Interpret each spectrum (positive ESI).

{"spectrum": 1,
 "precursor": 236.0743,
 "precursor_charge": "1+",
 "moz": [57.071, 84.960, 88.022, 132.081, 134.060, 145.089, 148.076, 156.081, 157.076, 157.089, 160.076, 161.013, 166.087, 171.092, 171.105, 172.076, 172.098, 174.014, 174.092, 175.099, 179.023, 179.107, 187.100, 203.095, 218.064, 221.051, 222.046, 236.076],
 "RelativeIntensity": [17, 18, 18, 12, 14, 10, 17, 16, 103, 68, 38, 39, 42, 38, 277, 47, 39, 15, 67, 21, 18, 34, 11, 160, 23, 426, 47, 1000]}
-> The ion is C12H14NO2S+. Likely class: Naphthalenes. Possibly formed in the source. Eluted at 715 s.
Assigned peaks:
236.076 = C12H14NO2S+ (precursor)
218.064 = C12H12NOS+ (H2O lost)
174.092 = C11H12NO+ (CH2OS lost)
172.076 = C11H10NO+ (CH4OS lost)
166.087 = C9H12NO2+ (C3H2S lost)
160.076 = C10H10NO+ (C2H4OS lost)
88.022 = C3H6NS+

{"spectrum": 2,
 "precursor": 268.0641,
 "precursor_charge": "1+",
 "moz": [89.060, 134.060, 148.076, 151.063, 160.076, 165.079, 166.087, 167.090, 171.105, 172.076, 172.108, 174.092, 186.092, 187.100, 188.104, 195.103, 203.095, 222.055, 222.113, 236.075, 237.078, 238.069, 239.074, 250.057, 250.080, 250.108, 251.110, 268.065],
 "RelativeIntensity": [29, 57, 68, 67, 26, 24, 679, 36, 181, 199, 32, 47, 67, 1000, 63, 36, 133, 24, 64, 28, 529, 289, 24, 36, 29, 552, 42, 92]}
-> Ion C12H14NO4S+, likely [M+H]+ of C12H13NO4S; structure open. Likely class: Naphthalenes. Eluted at 715 s.
Assigned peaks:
268.065 = C12H14NO4S+ (precursor)
186.092 = C12H12NO+ (H2O3S lost)
174.092 = C11H12NO+ (CH2O3S lost)
172.076 = C11H10NO+ (CH4O3S lost)
166.087 = C9H12NO2+
148.076 = C9H10NO+
134.060 = C8H8NO+

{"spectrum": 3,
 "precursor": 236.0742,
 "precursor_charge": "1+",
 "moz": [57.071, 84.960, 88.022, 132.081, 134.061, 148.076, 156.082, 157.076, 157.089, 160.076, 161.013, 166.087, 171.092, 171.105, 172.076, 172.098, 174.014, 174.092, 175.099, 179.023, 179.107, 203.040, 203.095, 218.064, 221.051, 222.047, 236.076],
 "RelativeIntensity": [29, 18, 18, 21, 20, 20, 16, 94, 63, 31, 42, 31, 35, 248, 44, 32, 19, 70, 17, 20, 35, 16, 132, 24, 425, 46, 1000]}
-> The ion is C12H14NO2S+. Likely class: Naphthalenes. Possibly formed in the source. Eluted at 716 s.
Assigned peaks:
236.076 = C12H14NO2S+ (precursor)
218.064 = C12H12NOS+ (H2O lost)
174.092 = C11H12NO+ (CH2OS lost)
172.076 = C11H10NO+ (CH4OS lost)
166.087 = C9H12NO2+ (C3H2S lost)
160.076 = C10H10NO+ (C2H4OS lost)
148.076 = C9H10NO+ (C3H4OS lost)
134.061 = C8H8NO+
132.081 = C9H10N+
88.022 = C3H6NS+
57.071 = C4H9+

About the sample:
Source given for the study: environmental samples
Method: hydroxyl derivatization
Title: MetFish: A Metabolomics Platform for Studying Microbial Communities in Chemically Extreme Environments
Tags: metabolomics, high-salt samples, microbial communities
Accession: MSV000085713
